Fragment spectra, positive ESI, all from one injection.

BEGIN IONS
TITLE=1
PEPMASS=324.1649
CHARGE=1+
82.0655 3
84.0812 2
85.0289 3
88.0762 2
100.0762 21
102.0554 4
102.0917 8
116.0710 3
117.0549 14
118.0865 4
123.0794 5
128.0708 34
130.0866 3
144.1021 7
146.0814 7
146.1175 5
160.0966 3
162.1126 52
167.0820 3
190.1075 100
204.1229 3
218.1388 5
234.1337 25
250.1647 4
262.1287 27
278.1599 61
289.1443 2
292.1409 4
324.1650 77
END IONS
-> Ion formula C13H26NO8+; adduct and structure open. Class: Carboxylic acids and derivatives. RT 79 s.
Peak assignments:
m/z 324.1650 C13H26NO8+ precursor
m/z 278.1599 C12H24NO6+ (CH2O2 lost)
m/z 262.1287 C11H20NO6+ (C2H6O2 lost)
m/z 234.1337 C10H20NO5+ (C3H6O3 lost)
m/z 218.1388 C10H20NO4+
m/z 190.1075 C8H16NO4+
m/z 162.1126 C7H16NO3+
m/z 146.1175 C7H16NO2+
m/z 146.0814 C6H12NO3+
m/z 144.1021 C7H14NO2+
m/z 128.0708 C6H10NO2+
m/z 117.0549 C5H9O3+
m/z 102.0917 C5H12NO+
m/z 102.0554 C4H8NO2+
m/z 100.0762 C5H10NO+

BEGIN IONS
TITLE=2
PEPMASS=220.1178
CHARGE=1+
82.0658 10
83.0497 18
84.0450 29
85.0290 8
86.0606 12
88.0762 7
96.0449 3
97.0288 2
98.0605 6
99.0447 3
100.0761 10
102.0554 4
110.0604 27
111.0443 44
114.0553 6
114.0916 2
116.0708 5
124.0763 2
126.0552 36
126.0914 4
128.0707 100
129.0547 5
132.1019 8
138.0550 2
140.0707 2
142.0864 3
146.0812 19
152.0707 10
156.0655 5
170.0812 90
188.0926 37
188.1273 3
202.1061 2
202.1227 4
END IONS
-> Ion C9H18NO5+, likely [M+H]+ of C9H17NO5; structure open. Class: Organooxygen compounds. RT 80 s.
Peak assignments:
m/z 188.0926 C8H14NO4+ (CH4O lost)
m/z 170.0812 C8H12NO3+ (CH6O2 lost)
m/z 156.0655 C7H10NO3+ (C2H8O2 lost)
m/z 152.0707 C8H10NO2+ (CH8O3 lost)
m/z 146.0812 C6H12NO3+ (C3H6O2 lost)
m/z 132.1019 C6H14NO2+ (C3H4O3 lost)
m/z 129.0547 C6H9O3+ (C3H9NO2 lost)
m/z 128.0707 C6H10NO2+ (C3H8O3 lost)
m/z 126.0914 C7H12NO+ (C2H6O4 lost)
m/z 126.0552 C6H8NO2+ (C3H10O3 lost)
m/z 116.0708 C5H10NO2+
m/z 114.0553 C5H8NO2+
m/z 111.0443 C6H7O2+
m/z 110.0604 C6H8NO+
m/z 100.0761 C5H10NO+
m/z 98.0605 C5H8NO+
m/z 88.0762 C4H10NO+
m/z 86.0606 C4H8NO+
m/z 85.0290 C4H5O2+
m/z 84.0450 C4H6NO+
m/z 83.0497 C5H7O+
m/z 82.0658 C5H8N+

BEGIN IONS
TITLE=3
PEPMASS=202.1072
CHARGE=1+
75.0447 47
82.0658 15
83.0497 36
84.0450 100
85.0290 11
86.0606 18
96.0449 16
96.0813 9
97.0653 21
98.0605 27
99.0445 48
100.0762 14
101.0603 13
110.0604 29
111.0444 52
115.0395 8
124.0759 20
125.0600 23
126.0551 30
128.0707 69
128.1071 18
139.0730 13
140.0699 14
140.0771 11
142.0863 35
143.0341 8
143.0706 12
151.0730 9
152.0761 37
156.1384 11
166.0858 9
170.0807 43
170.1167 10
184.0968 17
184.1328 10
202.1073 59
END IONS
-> Ion formula C9H16NO4+; adduct and structure open. RT 87 s.
Peak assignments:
m/z 202.1073 C9H16NO4+ precursor
m/z 184.0968 C9H14NO3+ (H2O lost)
m/z 170.0807 C8H12NO3+ (CH4O lost)
m/z 166.0858 C9H12NO2+ (2 H2O lost)
m/z 143.0706 C7H11O3+ (C2H5NO lost)
m/z 143.0341 C6H7O4+ (C3H9N lost)
m/z 142.0863 C7H12NO2+ (C2H4O2 lost)
m/z 140.0699 C7H10NO2+ (C2H6O2 lost)
m/z 128.1071 C7H14NO+ (C2H2O3 lost)
m/z 128.0707 C6H10NO2+ (C3H6O2 lost)
m/z 126.0551 C6H8NO2+ (C3H8O2 lost)
m/z 125.0600 C7H9O2+ (C2H7NO2 lost)
m/z 124.0759 C7H10NO+ (C2H6O3 lost)
m/z 115.0395 C5H7O3+ (C4H9NO lost)
m/z 111.0444 C6H7O2+ (C3H9NO2 lost)
m/z 110.0604 C6H8NO+ (C3H8O3 lost)
m/z 101.0603 C5H9O2+
m/z 100.0762 C5H10NO+
m/z 99.0445 C5H7O2+
m/z 98.0605 C5H8NO+
m/z 97.0653 C6H9O+
m/z 96.0813 C6H10N+
m/z 96.0449 C5H6NO+
m/z 86.0606 C4H8NO+
m/z 85.0290 C4H5O2+
m/z 84.0450 C4H6NO+
m/z 83.0497 C5H7O+
m/z 82.0658 C5H8N+
m/z 75.0447 C3H7O2+

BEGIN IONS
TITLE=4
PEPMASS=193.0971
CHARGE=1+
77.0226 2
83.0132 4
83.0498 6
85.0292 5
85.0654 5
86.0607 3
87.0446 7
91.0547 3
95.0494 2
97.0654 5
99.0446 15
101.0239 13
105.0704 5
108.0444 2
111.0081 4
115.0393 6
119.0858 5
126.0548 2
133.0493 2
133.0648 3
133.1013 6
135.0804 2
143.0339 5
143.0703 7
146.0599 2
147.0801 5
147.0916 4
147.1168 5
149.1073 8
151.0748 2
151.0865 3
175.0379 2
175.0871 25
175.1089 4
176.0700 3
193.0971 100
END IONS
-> Ion formula C10H13N2O2+; adduct and structure open. RT 94 s.
Peak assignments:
m/z 193.0971 C10H13N2O2+ precursor
m/z 176.0700 C10H10NO2+ (NH3 lost)
m/z 175.0871 C10H11N2O+ (H2O lost)
m/z 151.0865 C8H11N2O+ (C2H2O lost)
m/z 151.0748 C9H11O2+ (CH2N2 lost)
m/z 149.1073 C9H13N2+ (CO2 lost)
m/z 147.0916 C9H11N2+ (CH2O2 lost)
m/z 146.0599 C9H8NO+ (CH5NO lost)
m/z 135.0804 C9H11O+ (CH2N2O lost)
m/z 133.0648 C9H9O+ (CH4N2O lost)
m/z 126.0548 C6H8NO2+ (C4H5N lost)
m/z 119.0858 C9H11+ (CH2N2O2 lost)
m/z 108.0444 C6H6NO+ (C4H7NO lost)
m/z 105.0704 C8H9+ (C2H4N2O2 lost)
m/z 99.0446 C5H7O2+ (C5H6N2 lost)
m/z 97.0654 C6H9O+ (C4H4N2O lost)
m/z 95.0494 C6H7O+ (C4H6N2O lost)
m/z 91.0547 C7H7+
m/z 87.0446 C4H7O2+
m/z 86.0607 C4H8NO+
m/z 85.0654 C5H9O+
m/z 85.0292 C4H5O2+
m/z 83.0498 C5H7O+
m/z 83.0132 C4H3O2+

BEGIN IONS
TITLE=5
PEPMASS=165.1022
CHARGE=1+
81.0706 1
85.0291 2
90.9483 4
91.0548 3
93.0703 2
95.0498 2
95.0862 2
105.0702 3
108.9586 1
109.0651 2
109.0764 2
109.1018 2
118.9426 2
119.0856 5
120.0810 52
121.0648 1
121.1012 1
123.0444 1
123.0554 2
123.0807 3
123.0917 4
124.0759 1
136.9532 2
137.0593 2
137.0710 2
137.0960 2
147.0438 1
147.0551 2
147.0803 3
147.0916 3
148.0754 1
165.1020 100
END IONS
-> Ion formula C9H13N2O+; adduct and structure open. RT 94 s.
Peak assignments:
m/z 165.1020 C9H13N2O+ precursor
m/z 147.0916 C9H11N2+ (H2O lost)
m/z 123.0917 C7H11N2+ (C2H2O lost)
m/z 123.0807 C8H11O+ (CH2N2 lost)
m/z 120.0810 C8H10N+ (CH3NO lost)
m/z 109.0764 C6H9N2+ (C3H4O lost)
m/z 105.0702 C8H9+ (CH4N2O lost)
m/z 91.0548 C7H7+ (C2H6N2O lost)

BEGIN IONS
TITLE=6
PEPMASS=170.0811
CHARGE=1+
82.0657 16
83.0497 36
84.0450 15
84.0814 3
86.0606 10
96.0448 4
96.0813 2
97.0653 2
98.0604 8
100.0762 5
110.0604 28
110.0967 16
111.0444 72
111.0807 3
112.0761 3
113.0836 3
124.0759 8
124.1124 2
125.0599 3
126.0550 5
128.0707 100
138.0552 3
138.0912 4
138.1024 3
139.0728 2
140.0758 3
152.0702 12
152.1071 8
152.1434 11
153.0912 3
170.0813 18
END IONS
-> Ion formula C8H12NO3+; adduct and structure open. Possibly formed in the source. RT 103 s.
Peak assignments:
m/z 170.0813 C8H12NO3+ precursor
m/z 152.0702 C8H10NO2+ (H2O lost)
m/z 128.0707 C6H10NO2+ (C2H2O lost)
m/z 126.0550 C6H8NO2+ (C2H4O lost)
m/z 124.0759 C7H10NO+ (CH2O2 lost)
m/z 111.0444 C6H7O2+ (C2H5NO lost)
m/z 110.0604 C6H8NO+ (C2H4O2 lost)
m/z 100.0762 C5H10NO+ (C3H2O2 lost)
m/z 98.0604 C5H8NO+ (C3H4O2 lost)
m/z 96.0448 C5H6NO+ (C3H6O2 lost)
m/z 86.0606 C4H8NO+ (C4H4O2 lost)
m/z 84.0450 C4H6NO+ (C4H6O2 lost)
m/z 83.0497 C5H7O+ (C3H5NO2 lost)
m/z 82.0657 C5H8N+ (C3H4O3 lost)

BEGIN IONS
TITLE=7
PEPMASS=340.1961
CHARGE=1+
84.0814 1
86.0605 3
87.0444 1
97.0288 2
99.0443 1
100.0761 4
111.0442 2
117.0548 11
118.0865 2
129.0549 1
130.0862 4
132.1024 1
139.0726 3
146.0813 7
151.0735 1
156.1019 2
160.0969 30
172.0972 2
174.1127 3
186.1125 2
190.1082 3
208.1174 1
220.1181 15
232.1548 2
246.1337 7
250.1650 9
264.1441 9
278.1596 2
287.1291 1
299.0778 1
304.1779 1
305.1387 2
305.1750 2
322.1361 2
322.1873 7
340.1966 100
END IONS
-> Ion formula C14H30NO8+; adduct and structure open. RT 108 s.
Peak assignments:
m/z 340.1966 C14H30NO8+ precursor
m/z 322.1873 C14H28NO7+ (H2O lost)
m/z 278.1596 C12H24NO6+ (C2H6O2 lost)
m/z 264.1441 C11H22NO6+ (C3H8O2 lost)
m/z 250.1650 C11H24NO5+ (C3H6O3 lost)
m/z 246.1337 C11H20NO5+ (C3H10O3 lost)
m/z 232.1548 C11H22NO4+
m/z 220.1181 C9H18NO5+
m/z 208.1174 C8H18NO5+
m/z 190.1082 C8H16NO4+
m/z 186.1125 C9H16NO3+
m/z 174.1127 C8H16NO3+
m/z 172.0972 C8H14NO3+
m/z 160.0969 C7H14NO3+
m/z 156.1019 C8H14NO2+
m/z 146.0813 C6H12NO3+
m/z 132.1024 C6H14NO2+
m/z 130.0862 C6H12NO2+
m/z 129.0549 C6H9O3+
m/z 118.0865 C5H12NO2+
m/z 117.0548 C5H9O3+
m/z 111.0442 C6H7O2+
m/z 100.0761 C5H10NO+
m/z 97.0288 C5H5O2+
m/z 87.0444 C4H7O2+
m/z 86.0605 C4H8NO+
m/z 84.0814 C5H10N+

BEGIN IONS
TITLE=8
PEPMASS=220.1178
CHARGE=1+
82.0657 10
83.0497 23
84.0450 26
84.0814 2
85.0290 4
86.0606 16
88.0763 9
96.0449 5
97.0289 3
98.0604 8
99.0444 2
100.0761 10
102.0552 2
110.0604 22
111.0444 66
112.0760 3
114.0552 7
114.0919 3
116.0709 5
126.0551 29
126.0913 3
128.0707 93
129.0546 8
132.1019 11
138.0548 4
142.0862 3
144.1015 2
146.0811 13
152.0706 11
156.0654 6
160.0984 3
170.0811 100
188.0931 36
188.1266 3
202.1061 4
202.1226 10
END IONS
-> Ion formula C9H18NO5+; adduct and structure open. Class: Organooxygen compounds. RT 110 s.
Peak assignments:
m/z 170.0811 C8H12NO3+ (CH6O2 lost)
m/z 156.0654 C7H10NO3+ (C2H8O2 lost)
m/z 152.0706 C8H10NO2+ (CH8O3 lost)
m/z 146.0811 C6H12NO3+ (C3H6O2 lost)
m/z 132.1019 C6H14NO2+ (C3H4O3 lost)
m/z 129.0546 C6H9O3+ (C3H9NO2 lost)
m/z 128.0707 C6H10NO2+ (C3H8O3 lost)
m/z 126.0551 C6H8NO2+ (C3H10O3 lost)
m/z 116.0709 C5H10NO2+
m/z 114.0552 C5H8NO2+
m/z 111.0444 C6H7O2+
m/z 110.0604 C6H8NO+
m/z 100.0761 C5H10NO+
m/z 98.0604 C5H8NO+
m/z 96.0449 C5H6NO+
m/z 88.0763 C4H10NO+
m/z 86.0606 C4H8NO+
m/z 85.0290 C4H5O2+
m/z 84.0450 C4H6NO+
m/z 83.0497 C5H7O+
m/z 82.0657 C5H8N+

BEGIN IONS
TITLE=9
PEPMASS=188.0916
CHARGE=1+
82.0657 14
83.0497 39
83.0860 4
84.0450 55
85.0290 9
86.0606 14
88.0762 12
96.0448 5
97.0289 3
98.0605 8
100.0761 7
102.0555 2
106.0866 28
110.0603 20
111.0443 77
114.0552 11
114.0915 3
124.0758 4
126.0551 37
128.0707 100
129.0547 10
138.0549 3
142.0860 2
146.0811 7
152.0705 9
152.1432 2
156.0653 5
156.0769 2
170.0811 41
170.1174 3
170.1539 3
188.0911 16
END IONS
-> Ion formula C8H14NO4+; adduct and structure open. Class: Organooxygen compounds. Possibly formed in the source. RT 113 s.
Peak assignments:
m/z 188.0911 C8H14NO4+ precursor
m/z 170.0811 C8H12NO3+ (H2O lost)
m/z 156.0653 C7H10NO3+ (CH4O lost)
m/z 152.0705 C8H10NO2+ (2 H2O lost)
m/z 146.0811 C6H12NO3+ (C2H2O lost)
m/z 129.0547 C6H9O3+ (C2H5NO lost)
m/z 128.0707 C6H10NO2+ (C2H4O2 lost)
m/z 126.0551 C6H8NO2+ (C2H6O2 lost)
m/z 114.0552 C5H8NO2+ (C3H6O2 lost)
m/z 111.0443 C6H7O2+ (C2H7NO2 lost)
m/z 110.0603 C6H8NO+ (C2H6O3 lost)
m/z 106.0866 C4H12NO2+ (C4H2O2 lost)
m/z 100.0761 C5H10NO+ (C3H4O3 lost)
m/z 98.0605 C5H8NO+ (C3H6O3 lost)
m/z 96.0448 C5H6NO+ (C3H8O3 lost)
m/z 88.0762 C4H10NO+
m/z 86.0606 C4H8NO+
m/z 85.0290 C4H5O2+
m/z 84.0450 C4H6NO+
m/z 83.0497 C5H7O+
m/z 82.0657 C5H8N+

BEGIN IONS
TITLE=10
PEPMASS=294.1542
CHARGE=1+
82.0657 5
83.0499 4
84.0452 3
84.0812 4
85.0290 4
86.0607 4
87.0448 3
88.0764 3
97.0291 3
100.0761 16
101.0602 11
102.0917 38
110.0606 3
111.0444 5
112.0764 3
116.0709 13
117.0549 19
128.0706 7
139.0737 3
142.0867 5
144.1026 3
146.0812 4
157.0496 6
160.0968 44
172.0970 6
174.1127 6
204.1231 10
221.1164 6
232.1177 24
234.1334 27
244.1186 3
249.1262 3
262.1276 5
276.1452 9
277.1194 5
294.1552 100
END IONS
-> Ion C12H24NO7+, likely [M+H]+ of C12H23NO7; structure open. RT 120 s.
Peak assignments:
m/z 294.1552 C12H24NO7+ precursor
m/z 276.1452 C12H22NO6+ (H2O lost)
m/z 244.1186 C11H18NO5+ (CH6O2 lost)
m/z 234.1334 C10H20NO5+ (C2H4O2 lost)
m/z 232.1177 C10H18NO5+ (C2H6O2 lost)
m/z 204.1231 C9H18NO4+ (C3H6O3 lost)
m/z 174.1127 C8H16NO3+
m/z 172.0970 C8H14NO3+
m/z 160.0968 C7H14NO3+
m/z 157.0496 C7H9O4+
m/z 146.0812 C6H12NO3+
m/z 144.1026 C7H14NO2+
m/z 142.0867 C7H12NO2+
m/z 128.0706 C6H10NO2+
m/z 117.0549 C5H9O3+
m/z 116.0709 C5H10NO2+
m/z 112.0764 C6H10NO+
m/z 111.0444 C6H7O2+
m/z 110.0606 C6H8NO+
m/z 102.0917 C5H12NO+
m/z 101.0602 C5H9O2+
m/z 100.0761 C5H10NO+
m/z 97.0291 C5H5O2+
m/z 88.0764 C4H10NO+
m/z 87.0448 C4H7O2+
m/z 86.0607 C4H8NO+
m/z 85.0290 C4H5O2+
m/z 84.0812 C5H10N+
m/z 84.0452 C4H6NO+
m/z 83.0499 C5H7O+
m/z 82.0657 C5H8N+

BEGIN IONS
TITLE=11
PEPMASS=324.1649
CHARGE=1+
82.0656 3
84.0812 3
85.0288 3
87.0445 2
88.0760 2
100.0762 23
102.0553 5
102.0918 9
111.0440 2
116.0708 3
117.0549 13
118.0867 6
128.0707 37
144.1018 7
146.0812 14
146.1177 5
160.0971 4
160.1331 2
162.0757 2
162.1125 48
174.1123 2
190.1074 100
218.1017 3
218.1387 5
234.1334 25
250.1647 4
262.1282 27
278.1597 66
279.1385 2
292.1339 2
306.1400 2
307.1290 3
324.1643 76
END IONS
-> Ion formula C13H26NO8+; adduct and structure open. Class: Carboxylic acids and derivatives. RT 122 s.
Peak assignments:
m/z 324.1643 C13H26NO8+ precursor
m/z 278.1597 C12H24NO6+ (CH2O2 lost)
m/z 262.1282 C11H20NO6+ (C2H6O2 lost)
m/z 250.1647 C11H24NO5+ (C2H2O3 lost)
m/z 234.1334 C10H20NO5+ (C3H6O3 lost)
m/z 218.1387 C10H20NO4+
m/z 190.1074 C8H16NO4+
m/z 162.1125 C7H16NO3+
m/z 160.0971 C7H14NO3+
m/z 146.1177 C7H16NO2+
m/z 146.0812 C6H12NO3+
m/z 144.1018 C7H14NO2+
m/z 128.0707 C6H10NO2+
m/z 118.0867 C5H12NO2+
m/z 117.0549 C5H9O3+
m/z 102.0918 C5H12NO+
m/z 102.0553 C4H8NO2+
m/z 100.0762 C5H10NO+

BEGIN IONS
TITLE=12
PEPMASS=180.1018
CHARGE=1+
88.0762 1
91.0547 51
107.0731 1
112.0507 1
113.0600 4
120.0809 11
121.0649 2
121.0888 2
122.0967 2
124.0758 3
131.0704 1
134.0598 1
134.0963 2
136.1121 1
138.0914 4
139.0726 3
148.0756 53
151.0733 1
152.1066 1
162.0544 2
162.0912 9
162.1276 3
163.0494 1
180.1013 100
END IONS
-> Ion C10H14NO2+, likely [M+H]+ of C10H13NO2; structure open. RT 123 s.
Peak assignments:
m/z 180.1013 C10H14NO2+ precursor
m/z 162.0912 C10H12NO+ (H2O lost)
m/z 148.0756 C9H10NO+ (CH4O lost)
m/z 138.0914 C8H12NO+ (C2H2O lost)
m/z 124.0758 C7H10NO+ (C3H4O lost)
m/z 120.0809 C8H10N+ (C2H4O2 lost)
m/z 113.0600 C6H9O2+ (C4H5N lost)
m/z 91.0547 C7H7+ (C3H7NO2 lost)

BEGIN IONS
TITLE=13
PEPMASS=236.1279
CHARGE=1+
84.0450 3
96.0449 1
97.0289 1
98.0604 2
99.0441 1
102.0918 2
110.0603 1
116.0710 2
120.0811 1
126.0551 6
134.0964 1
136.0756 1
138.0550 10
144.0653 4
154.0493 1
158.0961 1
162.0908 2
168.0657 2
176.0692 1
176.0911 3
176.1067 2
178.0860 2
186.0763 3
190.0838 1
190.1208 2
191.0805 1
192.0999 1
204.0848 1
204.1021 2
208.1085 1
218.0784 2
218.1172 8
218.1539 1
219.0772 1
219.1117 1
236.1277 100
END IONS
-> Ion formula C13H18NO3+; adduct and structure open. RT 128 s.
Peak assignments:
m/z 236.1277 C13H18NO3+ precursor
m/z 218.1172 C13H16NO2+ (H2O lost)
m/z 204.1021 C12H14NO2+ (CH4O lost)
m/z 178.0860 C10H12NO2+ (C3H6O lost)
m/z 176.1067 C11H14NO+ (C2H4O2 lost)
m/z 168.0657 C8H10NO3+ (C5H8 lost)
m/z 162.0908 C10H12NO+ (C3H6O2 lost)
m/z 158.0961 C11H12N+ (C2H6O3 lost)
m/z 154.0493 C7H8NO3+ (C6H10 lost)
m/z 144.0653 C6H10NO3+ (C7H8 lost)
m/z 138.0550 C7H8NO2+ (C6H10O lost)
m/z 136.0756 C8H10NO+
m/z 134.0964 C9H12N+
m/z 126.0551 C6H8NO2+
m/z 120.0811 C8H10N+
m/z 116.0710 C5H10NO2+
m/z 110.0603 C6H8NO+
m/z 102.0918 C5H12NO+
m/z 99.0441 C5H7O2+
m/z 98.0604 C5H8NO+
m/z 97.0289 C5H5O2+
m/z 96.0449 C5H6NO+
m/z 84.0450 C4H6NO+

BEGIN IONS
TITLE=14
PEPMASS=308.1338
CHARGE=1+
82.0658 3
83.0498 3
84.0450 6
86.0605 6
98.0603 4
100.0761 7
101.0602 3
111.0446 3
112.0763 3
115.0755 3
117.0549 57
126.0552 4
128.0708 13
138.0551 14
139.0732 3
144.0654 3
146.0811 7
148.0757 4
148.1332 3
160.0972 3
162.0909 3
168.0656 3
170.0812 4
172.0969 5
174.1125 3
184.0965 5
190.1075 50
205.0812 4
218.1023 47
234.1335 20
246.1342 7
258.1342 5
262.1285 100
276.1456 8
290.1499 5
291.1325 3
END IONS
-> Ion formula C12H22NO8+; adduct and structure open. Class: Carboxylic acids and derivatives. RT 132 s.
Peak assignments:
m/z 262.1285 C11H20NO6+ (CH2O2 lost)
m/z 246.1342 C11H20NO5+ (CH2O3 lost)
m/z 234.1335 C10H20NO5+ (C2H2O3 lost)
m/z 218.1023 C9H16NO5+ (C3H6O3 lost)
m/z 190.1075 C8H16NO4+
m/z 184.0965 C9H14NO3+
m/z 172.0969 C8H14NO3+
m/z 146.0811 C6H12NO3+
m/z 138.0551 C7H8NO2+
m/z 128.0708 C6H10NO2+
m/z 126.0552 C6H8NO2+
m/z 117.0549 C5H9O3+
m/z 100.0761 C5H10NO+
m/z 86.0605 C4H8NO+
m/z 84.0450 C4H6NO+

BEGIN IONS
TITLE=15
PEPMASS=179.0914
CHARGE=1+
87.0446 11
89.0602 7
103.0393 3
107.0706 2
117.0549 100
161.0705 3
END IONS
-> Ion C7H15O5+, likely [M+H]+ of C7H14O5; structure open. RT 134 s.
Structure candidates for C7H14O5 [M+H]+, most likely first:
2-(2-hydroxyethoxy)ethyl 2-methoxyacetate, COCC(=O)OCCOCCO, p=17%
none of these, p=83%
Peak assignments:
m/z 117.0549 C5H9O3+ (C2H6O2 lost)
m/z 89.0602 C4H9O2+ (C3H6O3 lost)
m/z 87.0446 C4H7O2+ (C3H8O3 lost)

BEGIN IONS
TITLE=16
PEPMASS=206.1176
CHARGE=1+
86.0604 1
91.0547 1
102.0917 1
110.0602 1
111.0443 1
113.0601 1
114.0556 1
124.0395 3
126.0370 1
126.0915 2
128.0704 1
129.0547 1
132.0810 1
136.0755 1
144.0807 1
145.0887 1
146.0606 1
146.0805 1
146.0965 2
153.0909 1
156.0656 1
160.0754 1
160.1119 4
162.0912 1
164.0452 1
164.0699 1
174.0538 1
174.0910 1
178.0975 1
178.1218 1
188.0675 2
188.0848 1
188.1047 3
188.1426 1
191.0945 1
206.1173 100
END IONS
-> Ion formula C12H16NO2+; adduct and structure open. RT 136 s.
Peak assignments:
m/z 206.1173 C12H16NO2+ precursor
m/z 191.0945 C11H13NO2+•
m/z 174.0910 C11H12NO+ (CH4O lost)
m/z 164.0699 C9H10NO2+ (C3H6 lost)
m/z 162.0912 C10H12NO+ (C2H4O lost)
m/z 160.1119 C11H14N+ (CH2O2 lost)
m/z 160.0754 C10H10NO+ (C2H6O lost)
m/z 153.0909 C9H13O2+ (C3H3N lost)
m/z 146.0965 C10H12N+ (C2H4O2 lost)
m/z 146.0606 C9H8NO+ (C3H8O lost)
m/z 145.0887 C10H11N+•
m/z 144.0807 C10H10N+ (C2H6O2 lost)
m/z 136.0755 C8H10NO+ (C4H6O lost)
m/z 132.0810 C9H10N+ (C3H6O2 lost)
m/z 128.0704 C6H10NO2+ (C6H6 lost)
m/z 126.0915 C7H12NO+ (C5H4O lost)
m/z 124.0395 C6H6NO2+ (C6H10 lost)
m/z 114.0556 C5H8NO2+ (C7H8 lost)
m/z 113.0601 C6H9O2+ (C6H7N lost)
m/z 111.0443 C6H7O2+ (C6H9N lost)
m/z 110.0602 C6H8NO+ (C6H8O lost)
m/z 102.0917 C5H12NO+
m/z 91.0547 C7H7+
m/z 86.0604 C4H8NO+

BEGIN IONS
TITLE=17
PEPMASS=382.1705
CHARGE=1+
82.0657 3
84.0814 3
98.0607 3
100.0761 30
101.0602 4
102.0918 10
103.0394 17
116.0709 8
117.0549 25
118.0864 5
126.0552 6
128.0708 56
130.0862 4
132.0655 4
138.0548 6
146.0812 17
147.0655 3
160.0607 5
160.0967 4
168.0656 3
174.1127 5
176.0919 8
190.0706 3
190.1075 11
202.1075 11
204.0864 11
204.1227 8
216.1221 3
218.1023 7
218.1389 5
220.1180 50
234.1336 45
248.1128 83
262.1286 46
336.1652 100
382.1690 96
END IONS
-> Ion formula C15H28NO10+; adduct and structure open. Class: Carboxylic acids and derivatives. RT 144 s.
Peak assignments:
m/z 382.1690 C15H28NO10+ precursor
m/z 336.1652 C14H26NO8+ (CH2O2 lost)
m/z 262.1286 C11H20NO6+
m/z 248.1128 C10H18NO6+
m/z 234.1336 C10H20NO5+
m/z 220.1180 C9H18NO5+
m/z 218.1389 C10H20NO4+
m/z 218.1023 C9H16NO5+
m/z 204.1227 C9H18NO4+
m/z 204.0864 C8H14NO5+
m/z 202.1075 C9H16NO4+
m/z 190.1075 C8H16NO4+
m/z 176.0919 C7H14NO4+
m/z 174.1127 C8H16NO3+
m/z 160.0607 C6H10NO4+
m/z 146.0812 C6H12NO3+
m/z 138.0548 C7H8NO2+
m/z 132.0655 C5H10NO3+
m/z 130.0862 C6H12NO2+
m/z 128.0708 C6H10NO2+
m/z 126.0552 C6H8NO2+
m/z 118.0864 C5H12NO2+
m/z 117.0549 C5H9O3+
m/z 116.0709 C5H10NO2+
m/z 103.0394 C4H7O3+
m/z 102.0918 C5H12NO+
m/z 101.0602 C5H9O2+
m/z 100.0761 C5H10NO+

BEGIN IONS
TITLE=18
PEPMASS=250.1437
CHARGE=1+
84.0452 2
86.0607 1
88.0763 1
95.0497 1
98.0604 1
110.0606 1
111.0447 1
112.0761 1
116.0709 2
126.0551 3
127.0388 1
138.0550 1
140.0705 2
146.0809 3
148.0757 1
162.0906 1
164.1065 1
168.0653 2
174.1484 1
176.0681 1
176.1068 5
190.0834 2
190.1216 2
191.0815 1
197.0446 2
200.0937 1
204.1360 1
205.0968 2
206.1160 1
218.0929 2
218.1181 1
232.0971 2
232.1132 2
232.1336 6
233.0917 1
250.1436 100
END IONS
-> Ion formula C14H20NO3+; adduct and structure open. RT 145 s.
Peak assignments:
m/z 250.1436 C14H20NO3+ precursor
m/z 232.1336 C14H18NO2+ (H2O lost)
m/z 218.1181 C13H16NO2+ (CH4O lost)
m/z 176.1068 C11H14NO+ (C3H6O2 lost)
m/z 168.0653 C8H10NO3+ (C6H10 lost)
m/z 164.1065 C10H14NO+ (C4H6O2 lost)
m/z 162.0906 C10H12NO+ (C4H8O2 lost)
m/z 148.0757 C9H10NO+
m/z 146.0809 C6H12NO3+
m/z 140.0705 C7H10NO2+
m/z 138.0550 C7H8NO2+
m/z 127.0388 C6H7O3+
m/z 126.0551 C6H8NO2+
m/z 116.0709 C5H10NO2+
m/z 112.0761 C6H10NO+
m/z 111.0447 C6H7O2+
m/z 110.0606 C6H8NO+
m/z 98.0604 C5H8NO+
m/z 95.0497 C6H7O+
m/z 88.0763 C4H10NO+
m/z 86.0607 C4H8NO+
m/z 84.0452 C4H6NO+

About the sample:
Source given for the study: environmental samples
Mass spectrometer: Q Exactive
Preparation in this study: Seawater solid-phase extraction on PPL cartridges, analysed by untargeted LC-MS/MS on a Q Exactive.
Extract: PPL solid-phase extraction
Material: coastal sea water DOM
Project: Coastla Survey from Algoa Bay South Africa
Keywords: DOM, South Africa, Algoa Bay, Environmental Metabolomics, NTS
